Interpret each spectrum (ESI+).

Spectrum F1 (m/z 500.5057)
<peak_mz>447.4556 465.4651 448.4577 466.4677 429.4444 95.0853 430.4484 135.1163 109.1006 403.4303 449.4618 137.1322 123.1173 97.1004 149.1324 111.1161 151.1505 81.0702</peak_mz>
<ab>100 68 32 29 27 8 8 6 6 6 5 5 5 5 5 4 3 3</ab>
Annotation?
C31H66NO3+; most likely C31H62O3 as [M+NH4]+. No structure assigned. (p = 0.99). Eluted at 17.0 min.
Peaks: 465.4651 C31H61O2+ (loss of H2O + NH3) | 447.4556 C31H59O+ (loss of 2 H2O + NH3) | 429.4444 C31H57+ (loss of H9NO3) | 403.4303 C29H55+ (loss of C2H11NO3) | 109.1006 C8H13+ | 97.1004 C7H13+ | 95.0853 C7H11+

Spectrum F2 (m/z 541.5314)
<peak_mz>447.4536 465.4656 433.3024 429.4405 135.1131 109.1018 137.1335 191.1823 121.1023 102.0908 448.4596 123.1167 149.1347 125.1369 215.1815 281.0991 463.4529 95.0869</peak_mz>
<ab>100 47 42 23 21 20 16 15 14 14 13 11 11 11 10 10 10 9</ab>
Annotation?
Ion formula C33H69N2O3+; adduct and structure open. This ion alone may not settle the call. (p = 0.96). Eluted at 17.0 min.
Peaks: 465.4656 C31H61O2+ (loss of C2H8N2O) | 463.4529 C31H59O2+ (loss of C2H10N2O) | 447.4536 C31H59O+ (loss of C2H10N2O2) | 429.4405 C26H57N2O2+ | 109.1018 C8H13+ | 102.0908 C5H12NO+

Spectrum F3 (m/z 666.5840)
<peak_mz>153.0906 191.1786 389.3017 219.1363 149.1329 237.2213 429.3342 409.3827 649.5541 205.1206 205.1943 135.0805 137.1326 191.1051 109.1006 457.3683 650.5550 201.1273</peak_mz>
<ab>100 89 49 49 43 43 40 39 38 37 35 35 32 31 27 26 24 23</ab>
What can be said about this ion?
C44H76NO3+; most likely C44H72O3 as [M+NH4]+. No structure assigned. (p = 0.93). Eluted at 17.0 min.
Peaks: 649.5541 C44H73O3+ (loss of NH3) | 457.3683 C30H49O3+ | 429.3342 C28H45O3+ | 409.3827 C30H49+ | 237.2213 C16H29O+ | 205.1943 C15H25+ | 201.1273 C14H17O+ | 153.0906 C9H13O2+ | 135.0805 C9H11O+ | 109.1006 C8H13+
Ranked candidates for C44H72O3 [M+NH4]+: CCCCCCCCCCCCCCCC(=O)Oc1cc2c(c(C)c1C)OC(C)(CCC=C(C)CCC=C(C)CCC=C(C)C)CC2 (in silico) (0.09) | CCCCCCCCCCCCCCC(=O)Oc1c(C)c(C)c2c(c1C)CCC(C)(CCC=C(C)CCC=C(C)CCC=C(C)C)O2 (in silico) (0.04) | CCCCCCCCCCCCCCCC(=O)Oc1cc(C)c2c(c1C)CCC(C)(CCC=C(C)CCC=C(C)CCC=C(C)C)O2 (in silico) (0.03) | something else (0.84)

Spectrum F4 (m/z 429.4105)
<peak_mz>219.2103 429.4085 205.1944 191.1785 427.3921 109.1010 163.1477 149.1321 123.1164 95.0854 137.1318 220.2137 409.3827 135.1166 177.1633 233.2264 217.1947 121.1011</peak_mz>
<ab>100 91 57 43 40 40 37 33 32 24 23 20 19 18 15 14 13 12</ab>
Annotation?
Ion formula C30H53O+; adduct and structure open. (p = 0.99). Eluted at 16.9 min.
Peaks: 429.4085 C30H53O+ (precursor) | 233.2264 C17H29+ | 219.2103 C16H27+ | 217.1947 C16H25+ | 205.1944 C15H25+ | 177.1633 C13H21+ | 109.1010 C8H13+ | 95.0854 C7H11+

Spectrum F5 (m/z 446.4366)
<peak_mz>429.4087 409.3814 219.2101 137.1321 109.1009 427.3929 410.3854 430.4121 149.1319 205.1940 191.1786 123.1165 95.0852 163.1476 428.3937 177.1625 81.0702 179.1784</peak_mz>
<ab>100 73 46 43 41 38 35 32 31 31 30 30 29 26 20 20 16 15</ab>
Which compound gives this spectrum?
C30H56NO+; most likely C30H52O as [M+NH4]+. No structure assigned. (p = 0.87). Eluted at 16.8 min.
Peaks: 429.4087 C30H53O+ (loss of NH3) | 219.2101 C16H27+ | 205.1940 C15H25+ | 179.1784 C13H23+ | 177.1625 C13H21+ | 109.1009 C8H13+ | 95.0852 C7H11+ | 81.0702 C6H9+

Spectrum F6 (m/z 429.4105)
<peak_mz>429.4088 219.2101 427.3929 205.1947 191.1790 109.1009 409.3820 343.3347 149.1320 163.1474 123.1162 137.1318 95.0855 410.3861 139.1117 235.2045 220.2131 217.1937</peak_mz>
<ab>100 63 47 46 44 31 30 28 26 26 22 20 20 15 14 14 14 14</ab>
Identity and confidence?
Ion formula C30H53O+; adduct and structure open. (p = 0.99). Eluted at 16.8 min.
Peaks: 429.4088 C30H53O+ (precursor) | 343.3347 C25H43+ (loss of C5H10O) | 235.2045 C16H27O+ | 219.2101 C16H27+ | 217.1937 C16H25+ | 205.1947 C15H25+ | 139.1117 C9H15O+ | 109.1009 C8H13+ | 95.0855 C7H11+

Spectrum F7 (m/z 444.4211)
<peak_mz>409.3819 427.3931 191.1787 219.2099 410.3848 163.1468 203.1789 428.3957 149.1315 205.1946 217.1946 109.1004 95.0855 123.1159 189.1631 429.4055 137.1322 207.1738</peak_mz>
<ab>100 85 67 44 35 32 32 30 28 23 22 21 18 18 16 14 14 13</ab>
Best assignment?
C30H54NO+; most likely C30H50O as [M+NH4]+. No structure assigned. Class: Prenol lipids. (p = 0.85). Eluted at 16.9 min.
Peaks: 427.3931 C30H51O+ (loss of NH3) | 409.3819 C30H49+ (loss of H2O + NH3) | 219.2099 C16H27+ | 217.1946 C16H25+ | 207.1738 C14H23O+ | 205.1946 C15H25+ | 203.1789 C15H23+ | 189.1631 C14H21+ | 109.1004 C8H13+ | 95.0855 C7H11+

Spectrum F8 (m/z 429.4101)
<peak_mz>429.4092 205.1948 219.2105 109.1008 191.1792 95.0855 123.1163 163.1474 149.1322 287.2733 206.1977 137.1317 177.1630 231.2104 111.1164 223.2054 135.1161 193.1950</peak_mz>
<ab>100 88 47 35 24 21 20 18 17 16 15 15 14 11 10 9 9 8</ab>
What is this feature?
Ion formula C30H53O+; adduct and structure open. (p = 0.99). Eluted at 17.0 min.
Peaks: 429.4092 C30H53O+ (precursor) | 287.2733 C21H35+ | 231.2104 C17H27+ | 223.2054 C15H27O+ | 219.2105 C16H27+ | 205.1948 C15H25+ | 193.1950 C14H25+ | 177.1630 C13H21+ | 111.1164 C8H15+ | 109.1008 C8H13+ | 95.0855 C7H11+

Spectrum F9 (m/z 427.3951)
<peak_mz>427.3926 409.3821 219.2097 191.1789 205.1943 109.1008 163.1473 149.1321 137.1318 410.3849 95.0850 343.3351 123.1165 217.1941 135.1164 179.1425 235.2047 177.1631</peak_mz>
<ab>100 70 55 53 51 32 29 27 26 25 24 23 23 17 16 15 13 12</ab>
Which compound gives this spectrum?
Ion formula C30H51O+; adduct and structure open. Class: Prenol lipids. (p = 1.00). Eluted at 16.8 min.
Peaks: 427.3926 C30H51O+ (precursor) | 409.3821 C30H49+ (loss of H2O) | 343.3351 C25H43+ (loss of C5H8O) | 235.2047 C16H27O+ | 219.2097 C16H27+ | 217.1941 C16H25+ | 205.1943 C15H25+ | 179.1425 C12H19O+ | 177.1631 C13H21+ | 109.1008 C8H13+ | 95.0850 C7H11+

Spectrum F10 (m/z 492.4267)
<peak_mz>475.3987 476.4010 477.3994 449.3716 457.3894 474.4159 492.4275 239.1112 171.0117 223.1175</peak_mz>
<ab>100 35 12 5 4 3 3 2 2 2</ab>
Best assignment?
No annotation. Eluted at 16.9 min.

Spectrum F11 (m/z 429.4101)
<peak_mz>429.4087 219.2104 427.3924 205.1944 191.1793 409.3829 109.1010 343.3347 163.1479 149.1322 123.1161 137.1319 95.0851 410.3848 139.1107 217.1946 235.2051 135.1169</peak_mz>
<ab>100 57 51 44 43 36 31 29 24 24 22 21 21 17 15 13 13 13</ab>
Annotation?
C30H53O+; most likely C30H52O as [M+H]+. No structure assigned. (p = 0.94). Eluted at 16.8 min.
Peaks: 429.4087 C30H53O+ (precursor) | 343.3347 C25H43+ (loss of C5H10O) | 235.2051 C16H27O+ | 219.2104 C16H27+ | 217.1946 C16H25+ | 205.1944 C15H25+ | 139.1107 C9H15O+ | 109.1010 C8H13+ | 95.0851 C7H11+
Ranked candidates for C30H52O [M+H]+: Diplopterol, CC(C)(O)C1CCC2(C)C1CCC1(C)C2CCC2C3(C)CCCC(C)(C)C3CCC21C (0.05) | Epifriedelanol, CC1C(O)CCC2C1(C)CCC1C2(C)CCC2(C)C3CC(C)(C)CCC3(C)CCC12C (0.05) | CC1CCC2(C)CCC3(C)C(CCC4C5(C)C(O)CCC(C)(C)C5CCC43C)C2C1C (0.04) | moretan-29-ol, CC(CO)C1CCC2(C)C1CCC1(C)C2CCC2C3(C)CCCC(C)(C)C3CCC21C (0.04) | Tetrahymanol, CC1(C)CCCC2(C)C1CCC1(C)C2CCC2C3(C)CCC(O)C(C)(C)C3CCC21C (0.03) | something else (0.79)

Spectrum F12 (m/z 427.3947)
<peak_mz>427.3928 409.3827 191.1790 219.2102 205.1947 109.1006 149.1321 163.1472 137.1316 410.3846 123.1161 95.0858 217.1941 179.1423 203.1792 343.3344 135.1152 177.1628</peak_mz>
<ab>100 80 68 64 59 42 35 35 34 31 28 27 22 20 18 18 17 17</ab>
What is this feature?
Ion formula C30H51O+; adduct and structure open. (p = 1.00). Eluted at 16.8 min.
Peaks: 427.3928 C30H51O+ (precursor) | 409.3827 C30H49+ (loss of H2O) | 343.3344 C25H43+ (loss of C5H8O) | 219.2102 C16H27+ | 217.1941 C16H25+ | 205.1947 C15H25+ | 203.1792 C15H23+ | 179.1423 C12H19O+ | 177.1628 C13H21+ | 109.1006 C8H13+ | 95.0858 C7H11+

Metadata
Source given for the study: eudicotyledons
MS platform: Maxis II q-TOF
Preparation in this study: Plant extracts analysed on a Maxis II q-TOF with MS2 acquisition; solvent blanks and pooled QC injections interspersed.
Dataset: Various plant parts
